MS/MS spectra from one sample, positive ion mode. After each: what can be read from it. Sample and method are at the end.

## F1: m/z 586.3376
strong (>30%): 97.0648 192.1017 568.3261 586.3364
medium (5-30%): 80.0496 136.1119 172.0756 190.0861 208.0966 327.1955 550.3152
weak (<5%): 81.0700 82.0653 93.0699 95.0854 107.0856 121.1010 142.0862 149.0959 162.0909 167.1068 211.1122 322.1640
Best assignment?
Tentative composition C33H48NO8+. Retention time: 571 s.
Fragment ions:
  80.0496 C5H6N+
  81.0700 C6H9+
  82.0653 C5H8N+
  93.0699 C7H9+
  95.0854 C7H11+
  97.0648 C6H9O+
  107.0856 C8H11+
  136.1119 C9H14N+
  142.0862 C7H12NO2+
  149.0959 C10H13O+
  162.0909 C10H12NO+
  167.1068 C10H15O2+
  172.0756 C11H10NO+
  190.0861 C11H12NO2+
  192.1017 C11H14NO2+
  208.0966 C11H14NO3+
  211.1122 C15H15O+
  322.1640 C17H24NO5+
  327.1955 C21H27O3+
  550.3152 C33H44NO6+ (2 H2O lost)
  568.3261 C33H46NO7+ (H2O lost)
  586.3364 C33H48NO8+ (precursor)

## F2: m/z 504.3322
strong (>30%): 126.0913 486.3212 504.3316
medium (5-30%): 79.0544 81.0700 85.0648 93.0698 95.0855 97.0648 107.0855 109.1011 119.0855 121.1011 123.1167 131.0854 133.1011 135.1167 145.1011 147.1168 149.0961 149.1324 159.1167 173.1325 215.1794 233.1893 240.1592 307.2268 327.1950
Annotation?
Composition C29H46NO6+; not identified further. Retention time: 571 s.
Fragment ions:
  79.0544 C6H7+
  81.0700 C6H9+
  85.0648 C5H9O+
  93.0698 C7H9+
  95.0855 C7H11+
  97.0648 C6H9O+
  107.0855 C8H11+
  109.1011 C8H13+
  119.0855 C9H11+
  123.1167 C9H15+
  126.0913 C7H12NO+
  131.0854 C10H11+
  135.1167 C10H15+
  147.1168 C11H15+
  149.0961 C10H13O+
  149.1324 C11H17+
  159.1167 C12H15+
  173.1325 C13H17+
  215.1794 C16H23+
  233.1893 C16H25O+
  240.1592 C13H22NO3+
  307.2268 C19H31O3+ (C10H15NO3 lost)
  327.1950 C21H27O3+ (C8H19NO3 lost)
  486.3212 C29H44NO5+ (H2O lost)
  504.3316 C29H46NO6+ (precursor)

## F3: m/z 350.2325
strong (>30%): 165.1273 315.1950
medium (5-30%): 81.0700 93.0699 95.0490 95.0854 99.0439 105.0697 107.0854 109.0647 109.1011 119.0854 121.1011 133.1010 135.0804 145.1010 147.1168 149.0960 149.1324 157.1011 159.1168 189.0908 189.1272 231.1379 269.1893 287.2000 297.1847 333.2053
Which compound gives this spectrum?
Ion C20H32NO4+, likely [M+NH4]+ of C20H28O4; structure open. Retention time: 572 s.
Fragment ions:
  81.0700 C6H9+
  93.0699 C7H9+
  95.0490 C6H7O+
  95.0854 C7H11+
  99.0439 C5H7O2+
  105.0697 C8H9+
  107.0854 C8H11+
  109.0647 C7H9O+
  109.1011 C8H13+
  119.0854 C9H11+
  147.1168 C11H15+
  149.0960 C10H13O+
  149.1324 C11H17+
  157.1011 C12H13+ (C8H19NO4 lost)
  159.1168 C12H15+ (C8H17NO4 lost)
  165.1273 C11H17O+ (C9H15NO3 lost)
  189.0908 C12H13O2+ (C8H19NO2 lost)
  189.1272 C13H17O+ (C7H15NO3 lost)
  231.1379 C15H19O2+ (C5H13NO2 lost)
  269.1893 C19H25O+ (CH7NO3 lost)
  287.2000 C19H27O2+ (CH5NO2 lost)
  297.1847 C20H25O2+ (2 H2O + NH3 lost)
  315.1950 C20H27O3+ (H2O + NH3 lost)
  333.2053 C20H29O4+ (NH3 lost)

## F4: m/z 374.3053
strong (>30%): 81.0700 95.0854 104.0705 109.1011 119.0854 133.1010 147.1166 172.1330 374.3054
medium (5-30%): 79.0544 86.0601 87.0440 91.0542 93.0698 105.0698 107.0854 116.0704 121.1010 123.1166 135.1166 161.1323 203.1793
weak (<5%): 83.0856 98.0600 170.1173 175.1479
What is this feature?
Tentative composition C24H40NO2+. Retention time: 572 s.
Fragment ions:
  79.0544 C6H7+
  81.0700 C6H9+
  83.0856 C6H11+
  86.0601 C4H8NO+
  87.0440 C4H7O2+
  91.0542 C7H7+
  93.0698 C7H9+
  95.0854 C7H11+
  98.0600 C5H8NO+
  104.0705 C4H10NO2+
  105.0698 C8H9+
  107.0854 C8H11+
  109.1011 C8H13+
  116.0704 C5H10NO2+
  119.0854 C9H11+
  123.1166 C9H15+
  135.1166 C10H15+
  147.1166 C11H15+
  161.1323 C12H17+
  170.1173 C9H16NO2+
  172.1330 C9H18NO2+
  175.1479 C13H19+ (C11H21NO2 lost)
  203.1793 C15H23+ (C9H17NO2 lost)
  374.3054 C24H40NO2+ (precursor)

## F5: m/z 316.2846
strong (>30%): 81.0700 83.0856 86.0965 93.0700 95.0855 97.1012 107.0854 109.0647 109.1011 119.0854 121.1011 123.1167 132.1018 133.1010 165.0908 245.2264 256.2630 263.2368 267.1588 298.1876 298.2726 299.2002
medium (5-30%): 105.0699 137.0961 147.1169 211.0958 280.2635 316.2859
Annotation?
Composition C18H38NO3+; not identified further. Retention time: 573 s.
Fragment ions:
  81.0700 C6H9+
  83.0856 C6H11+
  93.0700 C7H9+
  95.0855 C7H11+
  97.1012 C7H13+
  105.0699 C8H9+
  107.0854 C8H11+
  109.0647 C7H9O+
  109.1011 C8H13+
  119.0854 C9H11+ (C9H27NO3 lost)
  123.1167 C9H15+ (C9H23NO3 lost)
  137.0961 C9H13O+ (C9H25NO2 lost)
  147.1169 C11H15+ (C7H23NO3 lost)
  245.2264 C18H29+ (H9NO3 lost)
  256.2630 C16H34NO+ (C2H4O2 lost)
  263.2368 C18H31O+ (2 H2O + NH3 lost)
  280.2635 C18H34NO+ (2 H2O lost)
  316.2859 C18H38NO3+ (precursor)

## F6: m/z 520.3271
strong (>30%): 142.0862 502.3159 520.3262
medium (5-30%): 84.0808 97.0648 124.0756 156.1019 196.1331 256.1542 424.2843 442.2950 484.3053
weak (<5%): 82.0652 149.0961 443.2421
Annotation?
Composition C29H46NO7+; not identified further. Retention time: 573 s.
Fragment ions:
  82.0652 C5H8N+
  84.0808 C5H10N+
  97.0648 C6H9O+
  124.0756 C7H10NO+
  142.0862 C7H12NO2+
  149.0961 C10H13O+
  156.1019 C8H14NO2+
  196.1331 C11H18NO2+
  256.1542 C13H22NO4+
  424.2843 C27H38NO3+ (C2H8O4 lost)
  442.2950 C27H40NO4+ (C2H6O3 lost)
  443.2421 C26H35O6+ (C3H11NO lost)
  484.3053 C29H42NO5+ (2 H2O lost)
  502.3159 C29H44NO6+ (H2O lost)
  520.3262 C29H46NO7+ (precursor)

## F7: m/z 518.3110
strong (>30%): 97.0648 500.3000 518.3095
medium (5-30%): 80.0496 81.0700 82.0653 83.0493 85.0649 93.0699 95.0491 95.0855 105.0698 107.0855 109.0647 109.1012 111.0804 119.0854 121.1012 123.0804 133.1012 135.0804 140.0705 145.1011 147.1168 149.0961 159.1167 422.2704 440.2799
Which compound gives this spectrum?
Composition C29H44NO7+; not identified further. Retention time: 574 s.
Fragment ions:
  80.0496 C5H6N+
  81.0700 C6H9+
  82.0653 C5H8N+
  83.0493 C5H7O+
  85.0649 C5H9O+
  93.0699 C7H9+
  95.0491 C6H7O+
  95.0855 C7H11+
  97.0648 C6H9O+
  105.0698 C8H9+
  107.0855 C8H11+
  109.0647 C7H9O+
  109.1012 C8H13+
  111.0804 C7H11O+
  119.0854 C9H11+
  140.0705 C7H10NO2+
  147.1168 C11H15+
  149.0961 C10H13O+
  159.1167 C12H15+
  440.2799 C27H38NO4+ (C2H6O3 lost)
  500.3000 C29H42NO6+ (H2O lost)
  518.3095 C29H44NO7+ (precursor)

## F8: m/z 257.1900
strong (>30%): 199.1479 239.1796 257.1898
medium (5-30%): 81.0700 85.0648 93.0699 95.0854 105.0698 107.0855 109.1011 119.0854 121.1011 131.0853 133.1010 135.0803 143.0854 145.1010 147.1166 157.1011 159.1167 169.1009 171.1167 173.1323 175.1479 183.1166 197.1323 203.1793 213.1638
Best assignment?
Composition C18H25O+; not identified further. Class: Prenol lipids. Retention time: 574 s.
Fragment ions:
  81.0700 C6H9+ (C12H16O lost)
  85.0648 C5H9O+ (C13H16 lost)
  93.0699 C7H9+ (C11H16O lost)
  95.0854 C7H11+ (C11H14O lost)
  105.0698 C8H9+ (C10H16O lost)
  107.0855 C8H11+ (C10H14O lost)
  109.1011 C8H13+ (C10H12O lost)
  119.0854 C9H11+ (C9H14O lost)
  131.0853 C10H11+ (C8H14O lost)
  143.0854 C11H11+ (C7H14O lost)
  147.1166 C11H15+ (C7H10O lost)
  157.1011 C12H13+ (C6H12O lost)
  159.1167 C12H15+ (C6H10O lost)
  169.1009 C13H13+ (C5H12O lost)
  171.1167 C13H15+ (C5H10O lost)
  173.1323 C13H17+ (C5H8O lost)
  175.1479 C13H19+ (C5H6O lost)
  183.1166 C14H15+ (C4H10O lost)
  197.1323 C15H17+ (C3H8O lost)
  199.1479 C15H19+ (C3H6O lost)
  203.1793 C15H23+ (C3H2O lost)
  213.1638 C16H21+ (C2H4O lost)
  239.1796 C18H23+ (H2O lost)
  257.1898 C18H25O+ (precursor)

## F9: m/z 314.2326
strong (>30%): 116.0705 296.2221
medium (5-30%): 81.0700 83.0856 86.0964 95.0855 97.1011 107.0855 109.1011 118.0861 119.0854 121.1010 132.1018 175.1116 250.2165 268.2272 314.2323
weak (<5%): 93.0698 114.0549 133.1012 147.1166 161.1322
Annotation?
Composition C17H32NO4+; not identified further. Class: Carboxylic acids and derivatives. Retention time: 575 s.
Fragment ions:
  81.0700 C6H9+
  83.0856 C6H11+
  86.0964 C5H12N+
  93.0698 C7H9+
  95.0855 C7H11+
  97.1011 C7H13+
  107.0855 C8H11+
  109.1011 C8H13+
  114.0549 C5H8NO2+
  116.0705 C5H10NO2+ (C12H22O2 lost)
  118.0861 C5H12NO2+ (C12H20O2 lost)
  119.0854 C9H11+ (C8H21NO4 lost)
  132.1018 C6H14NO2+ (C11H18O2 lost)
  147.1166 C11H15+ (C6H17NO4 lost)
  161.1322 C12H17+ (C5H15NO4 lost)
  250.2165 C16H28NO+ (CH2O2 + H2O lost)
  268.2272 C16H30NO2+ (CH2O2 lost)
  296.2221 C17H30NO3+ (H2O lost)
  314.2323 C17H32NO4+ (precursor)

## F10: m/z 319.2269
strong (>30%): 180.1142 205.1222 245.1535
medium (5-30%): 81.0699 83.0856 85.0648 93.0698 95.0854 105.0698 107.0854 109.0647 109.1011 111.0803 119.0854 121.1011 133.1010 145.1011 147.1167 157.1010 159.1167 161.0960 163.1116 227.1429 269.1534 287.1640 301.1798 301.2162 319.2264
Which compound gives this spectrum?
Composition C20H31O3+; not identified further. Retention time: 575 s.
Fragment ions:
  81.0699 C6H9+
  83.0856 C6H11+
  85.0648 C5H9O+
  93.0698 C7H9+
  95.0854 C7H11+
  105.0698 C8H9+
  107.0854 C8H11+
  109.0647 C7H9O+
  109.1011 C8H13+
  111.0803 C7H11O+
  119.0854 C9H11+
  147.1167 C11H15+ (C9H16O3 lost)
  157.1010 C12H13+ (C8H18O3 lost)
  159.1167 C12H15+ (C8H16O3 lost)
  161.0960 C11H13O+ (C9H18O2 lost)
  163.1116 C11H15O+ (C9H16O2 lost)
  180.1142 C11H16O2+•
  205.1222 C13H17O2+ (C7H14O lost)
  245.1535 C16H21O2+ (C4H10O lost)
  301.2162 C20H29O2+ (H2O lost)
  319.2264 C20H31O3+ (precursor)

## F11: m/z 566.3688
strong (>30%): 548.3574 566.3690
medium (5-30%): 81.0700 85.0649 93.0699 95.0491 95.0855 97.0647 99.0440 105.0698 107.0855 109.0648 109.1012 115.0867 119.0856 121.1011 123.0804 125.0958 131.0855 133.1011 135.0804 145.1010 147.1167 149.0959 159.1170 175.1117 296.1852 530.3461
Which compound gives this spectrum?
Composition C31H52NO8+; not identified further. Retention time: 576 s.
Fragment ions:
  81.0700 C6H9+
  85.0649 C5H9O+
  93.0699 C7H9+
  95.0491 C6H7O+
  95.0855 C7H11+
  97.0647 C6H9O+
  99.0440 C5H7O2+
  105.0698 C8H9+
  107.0855 C8H11+
  109.0648 C7H9O+
  109.1012 C8H13+
  119.0856 C9H11+
  125.0958 C8H13O+
  131.0855 C10H11+
  147.1167 C11H15+
  149.0959 C10H13O+
  159.1170 C12H15+
  175.1117 C12H15O+
  296.1852 C16H26NO4+
  530.3461 C31H48NO6+ (2 H2O lost)
  548.3574 C31H50NO7+ (H2O lost)
  566.3690 C31H52NO8+ (precursor)

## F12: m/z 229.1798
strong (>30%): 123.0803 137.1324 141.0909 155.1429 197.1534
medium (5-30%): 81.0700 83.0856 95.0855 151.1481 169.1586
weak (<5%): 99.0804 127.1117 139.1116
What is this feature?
Ion C13H25O3+, likely [M+H]+ of C13H24O3; structure open. Retention time: 576 s.
Fragment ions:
  81.0700 C6H9+ (C7H16O3 lost)
  83.0856 C6H11+ (C7H14O3 lost)
  95.0855 C7H11+ (C6H14O3 lost)
  99.0804 C6H11O+ (C7H14O2 lost)
  127.1117 C8H15O+ (C5H10O2 lost)
  137.1324 C10H17+ (C3H8O3 lost)
  139.1116 C9H15O+ (C4H10O2 lost)
  141.0909 C8H13O2+ (C5H12O lost)
  151.1481 C11H19+ (C2H6O3 lost)
  155.1429 C10H19O+ (C3H6O2 lost)
  169.1586 C11H21O+ (C2H4O2 lost)
  197.1534 C12H21O2+ (CH4O lost)

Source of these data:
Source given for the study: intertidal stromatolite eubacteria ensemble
Mass spectrometer: Q Exactive
Run details: method: C18 reverse phase, positive ESI, Q Exactive; extract: methanol (100%); material: pool water (dissolved organic matter); site: S7; setting: stromatolite barrage pool
Data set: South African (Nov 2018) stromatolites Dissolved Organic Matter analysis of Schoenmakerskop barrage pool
